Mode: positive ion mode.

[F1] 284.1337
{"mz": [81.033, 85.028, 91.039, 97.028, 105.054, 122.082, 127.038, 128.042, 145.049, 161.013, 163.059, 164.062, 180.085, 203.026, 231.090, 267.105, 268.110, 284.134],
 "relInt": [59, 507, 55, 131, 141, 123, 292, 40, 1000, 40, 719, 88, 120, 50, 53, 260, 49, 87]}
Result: Ion C10H22NO8+, likely [M+NH4]+ of C10H18O8; structure open. Retention 0.4 min.
Fragment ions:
  284.134 C10H22NO8+ (precursor)
  267.105 C10H19O8+ (NH3 lost)
  180.085 C6H14NO5+
  163.059 C6H11O5+
  145.049 C6H9O4+
  127.038 C6H7O3+
  105.054 C4H9O3+
  97.028 C5H5O2+
  91.039 C3H7O3+
  85.028 C4H5O2+
  81.033 C5H5O+

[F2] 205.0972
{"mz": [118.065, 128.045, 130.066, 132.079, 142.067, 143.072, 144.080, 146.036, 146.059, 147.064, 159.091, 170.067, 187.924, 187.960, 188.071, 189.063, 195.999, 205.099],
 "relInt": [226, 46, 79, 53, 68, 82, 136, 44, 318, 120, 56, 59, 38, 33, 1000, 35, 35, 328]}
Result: Level 3: C11H12N2O2 | [M+H]+ | Tryptophan or isomer | NC(Cc1c[nH]c2ccccc12)C(=O)O Could also be O=C(O)CNCc1c[nH]c2ccccc12. Retention 1.3 min.
Fragment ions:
  205.099 C11H13N2O2+ (precursor)
  188.071 C11H10NO2+ (NH3 lost)
  159.091 C10H11N2+ (CH2O2 lost)
  146.059 C9H8NO+ (C2H5NO lost)
  144.080 C10H10N+ (CH3NO2 lost)
  132.079 C9H10N+ (C2H3NO2 lost)
  130.066 C9H8N+ (C2H5NO2 lost)
  118.065 C8H8N+ (C3H5NO2 lost)

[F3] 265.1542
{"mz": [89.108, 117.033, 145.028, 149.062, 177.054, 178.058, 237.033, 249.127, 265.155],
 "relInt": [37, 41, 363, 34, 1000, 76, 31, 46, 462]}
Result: Feruloylputrescine, C14H20N2O3, [M+H]+, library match (level 2). SMILES COc1cc(C=CC(=O)NCCCCN)ccc1O. Retention 1.5 min.
Fragment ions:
  265.155 C14H21N2O3+ (precursor)
  177.054 C10H9O3+ feruloyl acylium
  145.028 C9H5O2+
  117.033 C8H5O+
  89.108 C4H13N2+ (*NCCCCN)

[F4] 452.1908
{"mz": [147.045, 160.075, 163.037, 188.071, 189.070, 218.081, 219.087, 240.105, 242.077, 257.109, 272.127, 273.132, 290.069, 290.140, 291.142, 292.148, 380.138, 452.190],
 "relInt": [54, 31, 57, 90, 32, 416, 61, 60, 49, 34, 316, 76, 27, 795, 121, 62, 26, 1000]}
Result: Ion C22H30NO9+, likely [M+H]+ of C22H29NO9; structure open. Retention 1.5 min.
Fragment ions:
  452.190 C22H30NO9+ (precursor)
  290.140 C16H20NO4+
  272.127 C16H18NO3+
  218.081 C12H12NO3+
  189.070 C15H9+
  188.071 C11H10NO2+

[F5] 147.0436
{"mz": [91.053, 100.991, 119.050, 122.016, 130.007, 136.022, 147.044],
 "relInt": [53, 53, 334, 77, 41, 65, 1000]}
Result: The ion is C9H7O2+. Retention 1.5 min.
Fragment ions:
  147.044 C9H7O2+ (precursor)
  119.050 C8H7O+ (CO lost)
  91.053 C7H7+ (C2O2 lost)

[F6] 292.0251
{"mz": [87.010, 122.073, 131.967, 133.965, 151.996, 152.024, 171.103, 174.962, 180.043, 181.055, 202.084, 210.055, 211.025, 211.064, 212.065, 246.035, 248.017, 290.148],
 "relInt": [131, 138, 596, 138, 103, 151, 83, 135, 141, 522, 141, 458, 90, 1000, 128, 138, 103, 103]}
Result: Formula C8H10ClN5O3S, ion [M+H]+. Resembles Thiamethoxam (CN1COCN(Cc2cnc(Cl)s2)C1=N[N+](=O)[O-]) but not peak for peak; possibly an isomer. Retention 1.9 min.
Fragment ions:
  211.064 C8H11N4OS+ (ClNO2 lost)
  210.055 C8H9ClN5+ (H2O3S lost)
  181.055 C7H9N4S+
  131.967 C4H3ClNS+

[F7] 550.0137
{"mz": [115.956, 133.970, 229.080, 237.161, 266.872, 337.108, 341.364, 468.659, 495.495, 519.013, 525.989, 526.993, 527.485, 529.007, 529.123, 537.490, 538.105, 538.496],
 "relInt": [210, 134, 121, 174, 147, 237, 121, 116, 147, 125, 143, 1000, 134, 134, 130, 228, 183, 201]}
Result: No confident match or formula. Retention 2.4 min.

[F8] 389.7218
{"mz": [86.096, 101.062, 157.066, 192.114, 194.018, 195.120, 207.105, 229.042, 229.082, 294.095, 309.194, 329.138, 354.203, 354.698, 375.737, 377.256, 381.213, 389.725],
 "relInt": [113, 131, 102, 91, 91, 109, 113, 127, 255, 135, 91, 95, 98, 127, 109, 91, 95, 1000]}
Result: No confident match or formula. Retention 3.0 min.

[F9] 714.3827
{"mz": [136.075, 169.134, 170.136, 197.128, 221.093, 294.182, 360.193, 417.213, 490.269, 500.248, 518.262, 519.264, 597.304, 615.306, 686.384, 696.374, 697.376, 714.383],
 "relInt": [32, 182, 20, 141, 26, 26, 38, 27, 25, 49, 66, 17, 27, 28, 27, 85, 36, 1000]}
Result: Ion C35H52N7O9+, likely [M+H]+ of C35H51N7O9; structure open. Retention 3.6 min.
Fragment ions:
  714.383 C35H52N7O9+ (precursor)
  696.374 C35H50N7O8+ (H2O lost)
  686.384 C34H52N7O8+ (CO lost)
  615.306 C31H43N4O9+ (C4H9N3 lost)
  221.093 C11H13N2O3+
  197.128 C10H17N2O2+
  169.134 C9H17N2O+
  136.075 C8H10NO+
Ranked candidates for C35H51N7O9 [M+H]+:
  CC(C)C1NC(=O)C2CCCN2C(=O)C(C(C)C)NC(=O)C2CCCN2C(=O)C(C(C)O)NC(=O)CNC(=O)C(Cc2ccc(O)cc2)NC1=O (in silico) (21%)
  something else (79%)

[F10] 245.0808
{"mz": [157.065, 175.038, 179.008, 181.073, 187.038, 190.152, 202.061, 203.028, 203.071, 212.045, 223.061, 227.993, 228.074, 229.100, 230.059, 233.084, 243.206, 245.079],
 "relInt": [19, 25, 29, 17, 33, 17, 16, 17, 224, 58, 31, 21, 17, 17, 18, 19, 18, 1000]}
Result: The ion is C14H13O4+. Retention 3.9 min.
Fragment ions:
  245.079 C14H13O4+ (precursor)
  203.071 C12H11O3+ (C2H2O lost)
  187.038 C11H7O3+ (C3H6O lost)
  175.038 C10H7O3+ (C4H6O lost)
  157.065 C11H9O+ (C3H4O3 lost)
Ranked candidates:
  Khellactone, CC1(C)Oc2ccc3ccc(=O)oc3c2C(O)C1O as [M+H-H2O]+ (22%)
  Suberenone, COc1cc2oc(=O)ccc2cc1C=CC(C)=O as [M+H]+ (8%)
  7-methoxy-8-[(E)-3-oxobut-1-enyl]chromen-2-one, COc1ccc2ccc(=O)oc2c1C=CC(C)=O as [M+H]+ (7%)
  something else (63%)

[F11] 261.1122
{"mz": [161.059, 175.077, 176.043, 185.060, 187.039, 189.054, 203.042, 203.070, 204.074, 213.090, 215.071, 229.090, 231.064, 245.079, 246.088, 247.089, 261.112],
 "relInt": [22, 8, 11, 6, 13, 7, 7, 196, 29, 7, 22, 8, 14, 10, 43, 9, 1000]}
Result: The ion is C15H17O4+. Retention 3.9 min.
Fragment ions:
  261.112 C15H17O4+ (precursor)
  245.079 C14H13O4+ (CH4 lost)
  231.064 C13H11O4+ (C2H6 lost)
  215.071 C13H11O3+ (C2H6O lost)
  203.070 C12H11O3+ (C3H6O lost)
  187.039 C11H7O3+ (C4H10O lost)
  161.059 C10H9O2+

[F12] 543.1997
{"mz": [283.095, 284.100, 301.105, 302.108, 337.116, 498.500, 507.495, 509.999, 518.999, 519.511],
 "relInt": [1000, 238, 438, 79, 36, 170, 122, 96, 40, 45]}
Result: The ion is C30H32NaO8+. Retention 4.0 min.

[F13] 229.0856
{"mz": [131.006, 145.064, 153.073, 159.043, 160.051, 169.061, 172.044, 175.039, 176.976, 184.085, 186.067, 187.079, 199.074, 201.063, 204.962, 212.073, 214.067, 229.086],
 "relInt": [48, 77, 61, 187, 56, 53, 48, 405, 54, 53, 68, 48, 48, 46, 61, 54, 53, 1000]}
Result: The ion is C14H13O3+. Class: Coumarins and derivatives. Retention 4.5 min.
Fragment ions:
  229.086 C14H13O3+ (precursor)
  199.074 C13H11O2+ (CH2O lost)
  175.039 C10H7O3+ (C4H6 lost)
  159.043 C10H7O2+ (C4H6O lost)
  145.064 C10H9O+ (C4H4O2 lost)
Ranked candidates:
  Marmesin, CC(C)(O)C1Cc2cc3ccc(=O)oc3cc2O1 as [M+H-H2O]+ (10%)
  2-prop-1-en-2-yl-2,3-dihydrofuro[2,3-g]chromen-6-one, C=C(C)C1Cc2cc3oc(=O)ccc3cc2O1 as [M+H]+ (8%)
  CC1(C)CC(O)c2c(ccc3ccc(=O)oc23)O1 as [M+H-H2O]+ (3%)
  something else (79%)

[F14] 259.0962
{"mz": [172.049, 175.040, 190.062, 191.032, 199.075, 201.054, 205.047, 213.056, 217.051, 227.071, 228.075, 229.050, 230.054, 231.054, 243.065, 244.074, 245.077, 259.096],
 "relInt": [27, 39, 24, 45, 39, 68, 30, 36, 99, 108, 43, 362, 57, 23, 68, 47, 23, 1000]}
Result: The ion is C15H15O4+. Retention 5.2 min.
Fragment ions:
  259.096 C15H15O4+ (precursor)
  243.065 C14H11O4+ (CH4 lost)
  229.050 C13H9O4+ (C2H6 lost)
  227.071 C14H11O3+ (CH4O lost)
  217.051 C12H9O4+ (C3H6 lost)
  213.056 C13H9O3+ (C2H6O lost)
  201.054 C12H9O3+ (C3H6O lost)
  199.075 C13H11O2+ (C2H4O2 lost)
  191.032 C10H7O4+ (C5H8 lost)
  175.040 C10H7O3+ (C5H8O lost)

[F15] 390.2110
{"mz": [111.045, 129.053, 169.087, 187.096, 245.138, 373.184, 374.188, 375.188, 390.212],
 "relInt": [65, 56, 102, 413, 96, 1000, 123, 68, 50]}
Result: Ion C18H32NO8+, likely [M+NH4]+ of C18H28O8; structure open. Retention 5.2 min.
Fragment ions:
  390.212 C18H32NO8+ (precursor)
  373.184 C18H29O8+ (NH3 lost)
  245.138 C12H21O5+
  187.096 C9H15O4+
  169.087 C9H13O3+
  129.053 C6H9O3+
  111.045 C6H7O2+
Ranked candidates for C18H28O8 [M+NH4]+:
  O=C1CCCCC(=O)OCCCOC(=O)CCCCC(=O)OCCCO1 (in silico) (9%)
  CC1COC(=O)CCCCC(=O)OC(C)COC(=O)CCCCC(=O)O1 (in silico) (5%)
  CC1COC(=O)CCCCC(=O)OCC(C)OC(=O)CCCCC(=O)O1 (in silico) (3%)
  something else (83%)

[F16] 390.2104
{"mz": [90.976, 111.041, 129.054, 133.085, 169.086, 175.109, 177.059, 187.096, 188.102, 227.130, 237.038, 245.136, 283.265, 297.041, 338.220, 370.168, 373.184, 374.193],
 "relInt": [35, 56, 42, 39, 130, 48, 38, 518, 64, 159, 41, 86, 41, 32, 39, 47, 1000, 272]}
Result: The ion is C18H32NO8+. Retention 5.3 min.
Fragment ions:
  373.184 C18H29O8+ (NH3 lost)
  245.136 C12H21O5+
  187.096 C9H15O4+
  169.086 C9H13O3+
  129.054 C6H9O3+

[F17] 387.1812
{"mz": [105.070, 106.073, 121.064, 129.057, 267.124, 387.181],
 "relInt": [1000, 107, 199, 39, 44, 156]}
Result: Ion C22H27O6+, likely [M+H]+ of C22H26O6; structure open. Retention 5.3 min.
Fragment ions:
  387.181 C22H27O6+ (precursor)
  267.124 C14H19O5+
  121.064 C8H9O+
  105.070 C8H9+
Ranked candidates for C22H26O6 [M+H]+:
  Cc1ccc(C2OC3COC(c4ccc(C)cc4)OC3C(C(O)CO)O2)cc1 (51%)
  Cc1ccc(C2OCC(C3OC(c4ccc(C)cc4)OC3C(O)CO)O2)cc1 (5%)
  Cc1ccc(C2OCC(C(O)C(O)C3COC(c4ccc(C)cc4)O3)O2)cc1 (4%)
  something else (40%)

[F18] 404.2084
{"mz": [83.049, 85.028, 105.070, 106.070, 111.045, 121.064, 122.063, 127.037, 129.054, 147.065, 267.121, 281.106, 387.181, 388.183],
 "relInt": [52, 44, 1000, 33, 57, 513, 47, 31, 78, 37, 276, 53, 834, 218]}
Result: Ion C22H30NO6+, likely [M+NH4]+ of C22H26O6; structure open. Retention 5.3 min.
Fragment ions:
  387.181 C22H27O6+ (NH3 lost)
  267.121 C14H19O5+
  129.054 C6H9O3+
  121.064 C8H9O+
  111.045 C6H7O2+
  105.070 C8H9+
  85.028 C4H5O2+
  83.049 C5H7O+
Ranked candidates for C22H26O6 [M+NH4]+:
  Cc1ccc(C2OC3COC(c4ccc(C)cc4)OC3C(C(O)CO)O2)cc1 (47%)
  Cc1cccc(C2OC3COC(c4cccc(C)c4)OC3C(C(O)CO)O2)c1 (6%)
  Cc1ccccc1C1OC2COC(c3ccccc3C)OC2C(C(O)CO)O1 (5%)
  Cc1ccc(C2OCC(C3OC(c4ccc(C)cc4)OC3C(O)CO)O2)cc1 (4%)
  something else (38%)

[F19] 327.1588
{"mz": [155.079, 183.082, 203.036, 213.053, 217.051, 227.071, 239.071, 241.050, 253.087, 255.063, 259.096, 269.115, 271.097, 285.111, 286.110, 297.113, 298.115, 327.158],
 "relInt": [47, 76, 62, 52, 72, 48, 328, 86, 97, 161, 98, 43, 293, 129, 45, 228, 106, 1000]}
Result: Ion C20H23O4+, likely [M+H]+ of C20H22O4; structure open. Retention 5.6 min.
Fragment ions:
  327.158 C20H23O4+ (precursor)
  297.113 C18H17O4+ (C2H6 lost)
  285.111 C17H17O4+ (C3H6 lost)
  271.097 C16H15O4+ (C4H8 lost)
  269.115 C17H17O3+ (C3H6O lost)
  259.096 C15H15O4+ (C5H8 lost)
  255.063 C15H11O4+ (C5H12 lost)
  253.087 C16H13O3+ (C4H10O lost)
  241.050 C14H9O4+ (C6H14 lost)
  239.071 C15H11O3+ (C5H12O lost)
  227.071 C14H11O3+
  217.051 C12H9O4+
  213.053 C13H9O3+
  183.082 C13H11O+
Ranked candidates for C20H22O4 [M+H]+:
  Dentatin, C=CC(C)(C)c1c2c(c(OC)c3ccc(=O)oc13)C=CC(C)(C)O2 (14%)
  C=CC(C)(C)c1c(OC)c2c(c3ccc(=O)oc13)OC(C)(C)C=C2 (14%)
  something else (72%)

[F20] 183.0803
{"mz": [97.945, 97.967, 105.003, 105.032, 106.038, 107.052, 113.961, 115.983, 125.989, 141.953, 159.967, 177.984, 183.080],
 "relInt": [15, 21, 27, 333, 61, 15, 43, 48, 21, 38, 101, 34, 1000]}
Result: C13H10O, seen as [M+H]+; assigned to Benzophenone, O=C(c1ccccc1)c1ccccc1. Retention 5.6 min.
Fragment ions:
  183.080 C13H11O+ (precursor)
  105.032 C7H5O+ benzoyl
Ranked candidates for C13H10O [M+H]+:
  Benzophenone, O=C(c1ccccc1)c1ccccc1 (92%)
  something else (8%)

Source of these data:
Species: Citrus sinensis
Mass spectrometer: maXis 4G
Preparation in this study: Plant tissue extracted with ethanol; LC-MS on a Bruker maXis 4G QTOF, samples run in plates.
Material: Roots
Hlb disease rating: 3
Health: Sick
Strain: Ruby Red
Genotype: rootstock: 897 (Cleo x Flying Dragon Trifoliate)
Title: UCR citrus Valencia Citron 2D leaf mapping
